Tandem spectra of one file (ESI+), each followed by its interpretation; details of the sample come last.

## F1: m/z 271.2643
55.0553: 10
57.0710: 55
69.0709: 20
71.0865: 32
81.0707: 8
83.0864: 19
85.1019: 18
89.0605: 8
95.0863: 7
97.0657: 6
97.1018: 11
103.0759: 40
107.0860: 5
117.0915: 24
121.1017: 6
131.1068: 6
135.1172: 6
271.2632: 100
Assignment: Likely formula C17H34O2 ([M+H]+, ion C17H35O2+). Estimated probability 0.99. Elutes at 487 s.
Fragment ions: 55.0553: C4H7+; 57.0710: C4H9+; 69.0709: C5H9+; 71.0865: C5H11+; 81.0707: C6H9+; 83.0864: C6H11+; 85.1019: C6H13+; 95.0863: C7H11+; 97.0657: C6H9O+; 97.1018: C7H13+; 103.0759: C5H11O2+; 107.0860: C8H11+; 117.0915: C6H13O2+; 121.1017: C9H13+; 131.1068: C7H15O2+; 135.1172: C10H15+; 271.2632: C17H35O2+ precursor
Possible structures for C17H34O2 [M+H]+ (probability): Methyl hexadecanoate, CCCCCCCCCCCCCCCC(=O)OC (0.38); not listed (0.62)

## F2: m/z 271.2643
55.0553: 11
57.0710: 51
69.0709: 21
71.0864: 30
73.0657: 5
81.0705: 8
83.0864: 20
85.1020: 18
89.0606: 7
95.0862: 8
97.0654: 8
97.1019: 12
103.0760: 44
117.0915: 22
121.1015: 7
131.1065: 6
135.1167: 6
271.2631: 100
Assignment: Likely formula C17H34O2 ([M+H]+, ion C17H35O2+). Estimated probability 0.99. Elutes at 495 s.
Fragment ions: 55.0553: C4H7+; 57.0710: C4H9+; 69.0709: C5H9+; 71.0864: C5H11+; 73.0657: C4H9O+; 81.0705: C6H9+; 83.0864: C6H11+; 85.1020: C6H13+; 95.0862: C7H11+; 97.0654: C6H9O+; 97.1019: C7H13+; 103.0760: C5H11O2+; 117.0915: C6H13O2+; 121.1015: C9H13+; 131.1065: C7H15O2+; 135.1167: C10H15+; 271.2631: C17H35O2+ precursor
Possible structures for C17H34O2 [M+H]+ (probability): Methyl hexadecanoate, CCCCCCCCCCCCCCCC(=O)OC (0.38); not listed (0.62)

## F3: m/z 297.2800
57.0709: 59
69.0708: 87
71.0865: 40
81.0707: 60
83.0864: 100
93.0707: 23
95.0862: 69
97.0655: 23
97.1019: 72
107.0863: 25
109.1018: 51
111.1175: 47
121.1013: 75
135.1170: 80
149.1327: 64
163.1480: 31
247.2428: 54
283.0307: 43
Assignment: Composition C19H37O2+; not identified further. Estimated probability 1.00. Elutes at 489 s.
Fragment ions: 57.0709: C4H9+; 69.0708: C5H9+; 71.0865: C5H11+; 81.0707: C6H9+; 83.0864: C6H11+; 93.0707: C7H9+; 95.0862: C7H11+; 97.0655: C6H9O+; 97.1019: C7H13+; 107.0863: C8H11+; 109.1018: C8H13+; 111.1175: C8H15+; 121.1013: C9H13+; 135.1170: C10H15+; 149.1327: C11H17+; 247.2428: C18H31+

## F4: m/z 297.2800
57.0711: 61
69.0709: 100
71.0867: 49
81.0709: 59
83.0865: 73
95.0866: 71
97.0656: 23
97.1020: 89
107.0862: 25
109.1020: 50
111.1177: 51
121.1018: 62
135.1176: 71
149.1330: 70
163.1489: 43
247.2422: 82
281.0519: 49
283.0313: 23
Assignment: Composition C19H37O2+; not identified further. Estimated probability 1.00. Elutes at 495 s.
Fragment ions: 57.0711: C4H9+; 69.0709: C5H9+; 71.0867: C5H11+; 81.0709: C6H9+; 83.0865: C6H11+; 95.0866: C7H11+; 97.0656: C6H9O+; 97.1020: C7H13+; 107.0862: C8H11+; 109.1020: C8H13+; 111.1177: C8H15+; 121.1018: C9H13+; 135.1176: C10H15+; 149.1330: C11H17+; 163.1489: C12H19+

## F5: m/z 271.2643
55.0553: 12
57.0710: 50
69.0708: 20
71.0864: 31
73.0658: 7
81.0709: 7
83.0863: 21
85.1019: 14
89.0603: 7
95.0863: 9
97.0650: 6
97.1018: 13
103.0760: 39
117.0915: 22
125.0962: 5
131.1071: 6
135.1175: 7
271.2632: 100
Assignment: Likely formula C17H34O2 ([M+H]+, ion C17H35O2+). Estimated probability 0.99. Elutes at 475 s.
Fragment ions: 55.0553: C4H7+; 57.0710: C4H9+; 69.0708: C5H9+; 71.0864: C5H11+; 73.0658: C4H9O+; 81.0709: C6H9+; 83.0863: C6H11+; 85.1019: C6H13+; 95.0863: C7H11+; 97.0650: C6H9O+; 97.1018: C7H13+; 103.0760: C5H11O2+; 117.0915: C6H13O2+; 125.0962: C8H13O+; 131.1071: C7H15O2+; 135.1175: C10H15+; 271.2632: C17H35O2+ precursor
Possible structures for C17H34O2 [M+H]+ (probability): Methyl hexadecanoate, CCCCCCCCCCCCCCCC(=O)OC (0.38); not listed (0.62)

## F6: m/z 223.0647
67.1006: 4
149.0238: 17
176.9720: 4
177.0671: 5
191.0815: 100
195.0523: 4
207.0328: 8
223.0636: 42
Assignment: No annotation. Elutes at 472 s.

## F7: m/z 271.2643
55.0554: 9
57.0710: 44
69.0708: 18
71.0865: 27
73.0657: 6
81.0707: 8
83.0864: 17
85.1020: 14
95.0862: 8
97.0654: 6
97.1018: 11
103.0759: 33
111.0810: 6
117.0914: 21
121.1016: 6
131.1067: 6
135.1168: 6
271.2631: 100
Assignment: Likely formula C17H34O2 ([M+H]+, ion C17H35O2+). Estimated probability 0.99. Elutes at 484 s.
Fragment ions: 55.0554: C4H7+; 57.0710: C4H9+; 69.0708: C5H9+; 71.0865: C5H11+; 73.0657: C4H9O+; 81.0707: C6H9+; 83.0864: C6H11+; 85.1020: C6H13+; 95.0862: C7H11+; 97.0654: C6H9O+; 97.1018: C7H13+; 103.0759: C5H11O2+; 111.0810: C7H11O+; 117.0914: C6H13O2+; 121.1016: C9H13+; 131.1067: C7H15O2+; 135.1168: C10H15+; 271.2631: C17H35O2+ precursor
Possible structures for C17H34O2 [M+H]+ (probability): Methyl hexadecanoate, CCCCCCCCCCCCCCCC(=O)OC (0.38); not listed (0.62)

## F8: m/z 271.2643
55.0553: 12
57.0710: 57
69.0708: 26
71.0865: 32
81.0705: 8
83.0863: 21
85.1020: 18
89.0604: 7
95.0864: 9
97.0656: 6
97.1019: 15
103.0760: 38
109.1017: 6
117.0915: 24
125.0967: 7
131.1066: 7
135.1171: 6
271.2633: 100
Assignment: Likely formula C17H34O2 ([M+H]+, ion C17H35O2+). Estimated probability 0.99. Elutes at 492 s.
Fragment ions: 55.0553: C4H7+; 57.0710: C4H9+; 69.0708: C5H9+; 71.0865: C5H11+; 81.0705: C6H9+; 83.0863: C6H11+; 85.1020: C6H13+; 95.0864: C7H11+; 97.0656: C6H9O+; 97.1019: C7H13+; 103.0760: C5H11O2+; 109.1017: C8H13+; 117.0915: C6H13O2+; 125.0967: C8H13O+; 131.1066: C7H15O2+; 135.1171: C10H15+; 271.2633: C17H35O2+ precursor
Possible structures for C17H34O2 [M+H]+ (probability): Methyl hexadecanoate, CCCCCCCCCCCCCCCC(=O)OC (0.38); not listed (0.62)

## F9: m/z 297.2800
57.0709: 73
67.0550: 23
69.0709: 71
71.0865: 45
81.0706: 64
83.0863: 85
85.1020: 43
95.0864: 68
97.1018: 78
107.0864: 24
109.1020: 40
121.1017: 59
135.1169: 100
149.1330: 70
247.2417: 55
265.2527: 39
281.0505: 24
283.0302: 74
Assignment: Composition C19H37O2+; not identified further. Estimated probability 1.00. Elutes at 474 s.
Fragment ions: 57.0709: C4H9+; 67.0550: C5H7+; 69.0709: C5H9+; 71.0865: C5H11+; 81.0706: C6H9+; 83.0863: C6H11+; 85.1020: C6H13+; 95.0864: C7H11+; 97.1018: C7H13+; 107.0864: C8H11+; 109.1020: C8H13+; 121.1017: C9H13+; 135.1169: C10H15+; 149.1330: C11H17+

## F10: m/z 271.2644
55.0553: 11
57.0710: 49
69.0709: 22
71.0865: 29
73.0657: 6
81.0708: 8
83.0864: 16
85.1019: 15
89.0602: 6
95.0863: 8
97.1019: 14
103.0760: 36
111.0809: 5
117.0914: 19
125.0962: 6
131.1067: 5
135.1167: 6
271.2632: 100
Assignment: Likely formula C17H34O2 ([M+H]+, ion C17H35O2+). Estimated probability 0.99. Elutes at 483 s.
Fragment ions: 55.0553: C4H7+; 57.0710: C4H9+; 69.0709: C5H9+; 71.0865: C5H11+; 73.0657: C4H9O+; 81.0708: C6H9+; 83.0864: C6H11+; 85.1019: C6H13+; 95.0863: C7H11+; 97.1019: C7H13+; 103.0760: C5H11O2+; 111.0809: C7H11O+; 117.0914: C6H13O2+; 125.0962: C8H13O+; 131.1067: C7H15O2+; 135.1167: C10H15+; 271.2632: C17H35O2+ precursor
Possible structures for C17H34O2 [M+H]+ (probability): Methyl hexadecanoate, CCCCCCCCCCCCCCCC(=O)OC (0.38); not listed (0.62)

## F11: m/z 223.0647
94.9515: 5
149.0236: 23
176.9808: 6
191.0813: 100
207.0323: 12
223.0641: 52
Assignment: Not annotated. Elutes at 489 s.

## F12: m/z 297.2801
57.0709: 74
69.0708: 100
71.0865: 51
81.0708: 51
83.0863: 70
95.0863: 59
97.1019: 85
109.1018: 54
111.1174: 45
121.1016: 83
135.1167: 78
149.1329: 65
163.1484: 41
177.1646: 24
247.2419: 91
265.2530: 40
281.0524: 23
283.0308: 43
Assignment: Composition C19H37O2+; not identified further. Estimated probability 1.00. Elutes at 483 s.
Fragment ions: 57.0709: C4H9+; 69.0708: C5H9+; 71.0865: C5H11+; 81.0708: C6H9+; 83.0863: C6H11+; 95.0863: C7H11+; 97.1019: C7H13+; 109.1018: C8H13+; 111.1174: C8H15+; 121.1016: C9H13+; 135.1167: C10H15+; 149.1329: C11H17+; 163.1484: C12H19+

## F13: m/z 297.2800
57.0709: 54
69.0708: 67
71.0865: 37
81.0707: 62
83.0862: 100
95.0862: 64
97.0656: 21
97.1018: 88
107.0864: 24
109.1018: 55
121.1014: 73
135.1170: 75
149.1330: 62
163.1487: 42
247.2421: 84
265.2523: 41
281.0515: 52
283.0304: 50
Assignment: Composition C19H37O2+; not identified further. Estimated probability 1.00. Elutes at 492 s.
Fragment ions: 57.0709: C4H9+; 69.0708: C5H9+; 71.0865: C5H11+; 81.0707: C6H9+; 83.0862: C6H11+; 95.0862: C7H11+; 97.0656: C6H9O+; 97.1018: C7H13+; 107.0864: C8H11+; 109.1018: C8H13+; 121.1014: C9H13+; 135.1170: C10H15+; 149.1330: C11H17+; 163.1487: C12H19+

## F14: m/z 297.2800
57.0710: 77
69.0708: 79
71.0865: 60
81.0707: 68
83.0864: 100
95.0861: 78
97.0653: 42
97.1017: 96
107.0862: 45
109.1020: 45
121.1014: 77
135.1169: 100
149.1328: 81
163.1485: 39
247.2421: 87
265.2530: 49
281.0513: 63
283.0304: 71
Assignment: Composition C19H37O2+; not identified further. Class: Fatty Acyls. Estimated probability 1.00. Elutes at 475 s.
Fragment ions: 57.0710: C4H9+; 69.0708: C5H9+; 71.0865: C5H11+; 81.0707: C6H9+; 83.0864: C6H11+; 95.0861: C7H11+; 97.0653: C6H9O+; 97.1017: C7H13+; 107.0862: C8H11+; 109.1020: C8H13+; 121.1014: C9H13+; 135.1169: C10H15+; 149.1328: C11H17+; 163.1485: C12H19+

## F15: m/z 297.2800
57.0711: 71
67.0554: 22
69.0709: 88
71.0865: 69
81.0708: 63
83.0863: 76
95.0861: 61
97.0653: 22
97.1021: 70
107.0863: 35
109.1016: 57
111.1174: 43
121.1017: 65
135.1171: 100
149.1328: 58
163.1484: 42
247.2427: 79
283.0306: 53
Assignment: Composition C19H37O2+; not identified further. Estimated probability 1.00. Elutes at 491 s.
Fragment ions: 57.0711: C4H9+; 67.0554: C5H7+; 69.0709: C5H9+; 71.0865: C5H11+; 81.0708: C6H9+; 83.0863: C6H11+; 95.0861: C7H11+; 97.0653: C6H9O+; 97.1021: C7H13+; 107.0863: C8H11+; 109.1016: C8H13+; 111.1174: C8H15+; 121.1017: C9H13+; 135.1171: C10H15+; 149.1328: C11H17+; 163.1484: C12H19+; 247.2427: C18H31+

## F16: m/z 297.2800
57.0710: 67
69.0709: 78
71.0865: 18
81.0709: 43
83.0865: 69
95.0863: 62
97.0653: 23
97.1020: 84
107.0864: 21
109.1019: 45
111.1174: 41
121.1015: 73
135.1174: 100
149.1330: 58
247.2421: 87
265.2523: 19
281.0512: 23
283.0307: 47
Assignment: Composition C19H37O2+; not identified further. Estimated probability 1.00. Elutes at 484 s.
Fragment ions: 57.0710: C4H9+; 69.0709: C5H9+; 71.0865: C5H11+; 81.0709: C6H9+; 83.0865: C6H11+; 95.0863: C7H11+; 97.0653: C6H9O+; 97.1020: C7H13+; 107.0864: C8H11+; 109.1019: C8H13+; 111.1174: C8H15+; 121.1015: C9H13+; 135.1174: C10H15+; 149.1330: C11H17+

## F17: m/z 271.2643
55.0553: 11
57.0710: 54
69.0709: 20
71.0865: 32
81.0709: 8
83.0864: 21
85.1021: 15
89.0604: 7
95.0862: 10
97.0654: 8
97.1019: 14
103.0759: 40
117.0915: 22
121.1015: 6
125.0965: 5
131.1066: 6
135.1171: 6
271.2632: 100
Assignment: Likely formula C17H34O2 ([M+H]+, ion C17H35O2+). Estimated probability 0.99. Elutes at 478 s.
Fragment ions: 55.0553: C4H7+; 57.0710: C4H9+; 69.0709: C5H9+; 71.0865: C5H11+; 81.0709: C6H9+; 83.0864: C6H11+; 85.1021: C6H13+; 95.0862: C7H11+; 97.0654: C6H9O+; 97.1019: C7H13+; 103.0759: C5H11O2+; 117.0915: C6H13O2+; 121.1015: C9H13+; 125.0965: C8H13O+; 131.1066: C7H15O2+; 135.1171: C10H15+; 271.2632: C17H35O2+ precursor
Possible structures for C17H34O2 [M+H]+ (probability): Methyl hexadecanoate, CCCCCCCCCCCCCCCC(=O)OC (0.38); not listed (0.62)

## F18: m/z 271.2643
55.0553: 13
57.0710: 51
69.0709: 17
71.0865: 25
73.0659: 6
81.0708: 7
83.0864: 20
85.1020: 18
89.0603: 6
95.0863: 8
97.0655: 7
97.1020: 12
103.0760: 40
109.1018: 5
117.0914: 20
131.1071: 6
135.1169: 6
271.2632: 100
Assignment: Likely formula C17H34O2 ([M+H]+, ion C17H35O2+). Estimated probability 0.99. Elutes at 474 s.
Fragment ions: 55.0553: C4H7+; 57.0710: C4H9+; 69.0709: C5H9+; 71.0865: C5H11+; 73.0659: C4H9O+; 81.0708: C6H9+; 83.0864: C6H11+; 85.1020: C6H13+; 95.0863: C7H11+; 97.0655: C6H9O+; 97.1020: C7H13+; 103.0760: C5H11O2+; 109.1018: C8H13+; 117.0914: C6H13O2+; 131.1071: C7H15O2+; 135.1169: C10H15+; 271.2632: C17H35O2+ precursor
Possible structures for C17H34O2 [M+H]+ (probability): Methyl hexadecanoate, CCCCCCCCCCCCCCCC(=O)OC (0.38); not listed (0.62)

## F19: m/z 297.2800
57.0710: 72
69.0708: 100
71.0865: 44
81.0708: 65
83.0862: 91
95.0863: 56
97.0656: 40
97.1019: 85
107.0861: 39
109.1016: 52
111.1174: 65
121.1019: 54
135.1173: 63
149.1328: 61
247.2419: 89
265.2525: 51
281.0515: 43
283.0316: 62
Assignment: Composition C19H37O2+; not identified further. Estimated probability 1.00. Elutes at 480 s.
Fragment ions: 57.0710: C4H9+; 69.0708: C5H9+; 71.0865: C5H11+; 81.0708: C6H9+; 83.0862: C6H11+; 95.0863: C7H11+; 97.0656: C6H9O+; 97.1019: C7H13+; 107.0861: C8H11+; 109.1016: C8H13+; 111.1174: C8H15+; 121.1019: C9H13+; 135.1173: C10H15+; 149.1328: C11H17+

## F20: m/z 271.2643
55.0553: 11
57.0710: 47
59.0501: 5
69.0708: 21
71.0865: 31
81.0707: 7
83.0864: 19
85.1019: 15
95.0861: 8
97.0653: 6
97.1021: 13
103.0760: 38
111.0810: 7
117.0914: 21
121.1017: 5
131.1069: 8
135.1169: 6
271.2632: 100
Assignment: Likely formula C17H34O2 ([M+H]+, ion C17H35O2+). Class: Fatty Acyls. Estimated probability 0.99. Elutes at 493 s.
Fragment ions: 55.0553: C4H7+; 57.0710: C4H9+; 59.0501: C3H7O+; 69.0708: C5H9+; 71.0865: C5H11+; 81.0707: C6H9+; 83.0864: C6H11+; 85.1019: C6H13+; 95.0861: C7H11+; 97.0653: C6H9O+; 97.1021: C7H13+; 103.0760: C5H11O2+; 111.0810: C7H11O+; 117.0914: C6H13O2+; 121.1017: C9H13+; 131.1069: C7H15O2+; 135.1169: C10H15+; 271.2632: C17H35O2+ precursor
Possible structures for C17H34O2 [M+H]+ (probability): Methyl hexadecanoate, CCCCCCCCCCCCCCCC(=O)OC (0.38); not listed (0.62)

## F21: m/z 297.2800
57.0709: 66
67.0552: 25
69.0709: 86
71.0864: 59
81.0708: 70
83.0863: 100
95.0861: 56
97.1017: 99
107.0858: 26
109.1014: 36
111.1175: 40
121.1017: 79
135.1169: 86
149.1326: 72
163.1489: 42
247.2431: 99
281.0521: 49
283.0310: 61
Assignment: Composition C19H37O2+; not identified further. Estimated probability 1.00. Elutes at 477 s.
Fragment ions: 57.0709: C4H9+; 67.0552: C5H7+; 69.0709: C5H9+; 71.0864: C5H11+; 81.0708: C6H9+; 83.0863: C6H11+; 95.0861: C7H11+; 97.1017: C7H13+; 107.0858: C8H11+; 109.1014: C8H13+; 111.1175: C8H15+; 121.1017: C9H13+; 135.1169: C10H15+; 149.1326: C11H17+; 163.1489: C12H19+; 247.2431: C18H31+

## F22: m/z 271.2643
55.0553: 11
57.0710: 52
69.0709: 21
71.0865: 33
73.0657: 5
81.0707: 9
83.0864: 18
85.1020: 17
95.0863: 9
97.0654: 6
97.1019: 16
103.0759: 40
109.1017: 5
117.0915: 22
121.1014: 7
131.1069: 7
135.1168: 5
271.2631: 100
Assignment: Likely formula C17H34O2 ([M+H]+, ion C17H35O2+). Estimated probability 0.99. Elutes at 490 s.
Fragment ions: 55.0553: C4H7+; 57.0710: C4H9+; 69.0709: C5H9+; 71.0865: C5H11+; 73.0657: C4H9O+; 81.0707: C6H9+; 83.0864: C6H11+; 85.1020: C6H13+; 95.0863: C7H11+; 97.0654: C6H9O+; 97.1019: C7H13+; 103.0759: C5H11O2+; 109.1017: C8H13+; 117.0915: C6H13O2+; 121.1014: C9H13+; 131.1069: C7H15O2+; 135.1168: C10H15+; 271.2631: C17H35O2+ precursor
Possible structures for C17H34O2 [M+H]+ (probability): Methyl hexadecanoate, CCCCCCCCCCCCCCCC(=O)OC (0.38); not listed (0.62)

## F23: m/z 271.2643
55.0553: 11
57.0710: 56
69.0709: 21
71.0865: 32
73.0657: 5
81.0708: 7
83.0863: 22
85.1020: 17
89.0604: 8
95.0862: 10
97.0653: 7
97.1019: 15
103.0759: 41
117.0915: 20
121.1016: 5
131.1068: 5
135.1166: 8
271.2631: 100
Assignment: Likely formula C17H34O2 ([M+H]+, ion C17H35O2+). Estimated probability 0.99. Elutes at 486 s.
Fragment ions: 55.0553: C4H7+; 57.0710: C4H9+; 69.0709: C5H9+; 71.0865: C5H11+; 73.0657: C4H9O+; 81.0708: C6H9+; 83.0863: C6H11+; 85.1020: C6H13+; 95.0862: C7H11+; 97.0653: C6H9O+; 97.1019: C7H13+; 103.0759: C5H11O2+; 117.0915: C6H13O2+; 121.1016: C9H13+; 131.1068: C7H15O2+; 271.2631: C17H35O2+ precursor
Possible structures for C17H34O2 [M+H]+ (probability): Methyl hexadecanoate, CCCCCCCCCCCCCCCC(=O)OC (0.38); not listed (0.62)

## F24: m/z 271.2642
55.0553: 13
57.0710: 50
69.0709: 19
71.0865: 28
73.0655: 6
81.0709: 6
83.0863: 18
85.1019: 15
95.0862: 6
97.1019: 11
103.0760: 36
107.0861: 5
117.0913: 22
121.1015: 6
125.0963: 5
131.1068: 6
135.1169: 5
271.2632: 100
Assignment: Likely formula C17H34O2 ([M+H]+, ion C17H35O2+). Estimated probability 0.99. Elutes at 496 s.
Fragment ions: 55.0553: C4H7+; 57.0710: C4H9+; 69.0709: C5H9+; 71.0865: C5H11+; 73.0655: C4H9O+; 81.0709: C6H9+; 83.0863: C6H11+; 85.1019: C6H13+; 95.0862: C7H11+; 97.1019: C7H13+; 103.0760: C5H11O2+; 107.0861: C8H11+; 117.0913: C6H13O2+; 121.1015: C9H13+; 125.0963: C8H13O+; 131.1068: C7H15O2+; 135.1169: C10H15+; 271.2632: C17H35O2+ precursor
Possible structures for C17H34O2 [M+H]+ (probability): Methyl hexadecanoate, CCCCCCCCCCCCCCCC(=O)OC (0.38); not listed (0.62)

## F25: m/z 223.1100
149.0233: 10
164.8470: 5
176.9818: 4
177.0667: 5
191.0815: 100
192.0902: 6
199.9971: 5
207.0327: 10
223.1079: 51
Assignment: No annotation. Elutes at 481 s.

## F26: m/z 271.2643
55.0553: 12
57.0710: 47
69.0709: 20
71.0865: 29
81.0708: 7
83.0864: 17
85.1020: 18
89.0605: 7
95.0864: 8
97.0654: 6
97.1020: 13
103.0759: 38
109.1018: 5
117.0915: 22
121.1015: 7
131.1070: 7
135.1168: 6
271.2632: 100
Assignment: Likely formula C17H34O2 ([M+H]+, ion C17H35O2+). Estimated probability 0.99. Elutes at 477 s.
Fragment ions: 55.0553: C4H7+; 57.0710: C4H9+; 69.0709: C5H9+; 71.0865: C5H11+; 81.0708: C6H9+; 83.0864: C6H11+; 85.1020: C6H13+; 95.0864: C7H11+; 97.0654: C6H9O+; 97.1020: C7H13+; 103.0759: C5H11O2+; 109.1018: C8H13+; 117.0915: C6H13O2+; 121.1015: C9H13+; 131.1070: C7H15O2+; 135.1168: C10H15+; 271.2632: C17H35O2+ precursor
Possible structures for C17H34O2 [M+H]+ (probability): Methyl hexadecanoate, CCCCCCCCCCCCCCCC(=O)OC (0.38); not listed (0.62)

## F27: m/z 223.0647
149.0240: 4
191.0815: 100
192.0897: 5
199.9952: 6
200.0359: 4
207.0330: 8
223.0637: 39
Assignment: Not annotated. Elutes at 479 s.

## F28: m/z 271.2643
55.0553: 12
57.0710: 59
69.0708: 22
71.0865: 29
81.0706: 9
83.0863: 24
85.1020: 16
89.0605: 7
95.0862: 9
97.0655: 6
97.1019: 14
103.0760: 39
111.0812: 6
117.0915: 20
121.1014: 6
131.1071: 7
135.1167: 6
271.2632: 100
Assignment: Likely formula C17H34O2 ([M+H]+, ion C17H35O2+). Class: Fatty Acyls. Estimated probability 0.99. Elutes at 481 s.
Fragment ions: 55.0553: C4H7+; 57.0710: C4H9+; 69.0708: C5H9+; 71.0865: C5H11+; 81.0706: C6H9+; 83.0863: C6H11+; 85.1020: C6H13+; 95.0862: C7H11+; 97.0655: C6H9O+; 97.1019: C7H13+; 103.0760: C5H11O2+; 111.0812: C7H11O+; 117.0915: C6H13O2+; 121.1014: C9H13+; 131.1071: C7H15O2+; 135.1167: C10H15+; 271.2632: C17H35O2+ precursor
Possible structures for C17H34O2 [M+H]+ (probability): Methyl hexadecanoate, CCCCCCCCCCCCCCCC(=O)OC (0.38); not listed (0.62)

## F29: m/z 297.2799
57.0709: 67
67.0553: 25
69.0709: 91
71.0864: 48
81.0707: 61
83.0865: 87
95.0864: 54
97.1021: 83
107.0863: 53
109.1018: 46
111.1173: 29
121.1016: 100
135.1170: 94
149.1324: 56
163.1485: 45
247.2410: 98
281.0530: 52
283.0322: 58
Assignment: Composition C19H37O2+; not identified further. Estimated probability 1.00. Elutes at 497 s.
Fragment ions: 57.0709: C4H9+; 67.0553: C5H7+; 69.0709: C5H9+; 71.0864: C5H11+; 81.0707: C6H9+; 83.0865: C6H11+; 95.0864: C7H11+; 97.1021: C7H13+; 107.0863: C8H11+; 109.1018: C8H13+; 111.1173: C8H15+; 121.1016: C9H13+; 135.1170: C10H15+; 149.1324: C11H17+; 163.1485: C12H19+

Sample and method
Source: Streptomyces coelicolor
MS platform: Diones UltiMate 3000
Preparation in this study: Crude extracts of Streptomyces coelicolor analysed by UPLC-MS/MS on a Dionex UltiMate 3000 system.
Data set: Streptomyces data August 2019
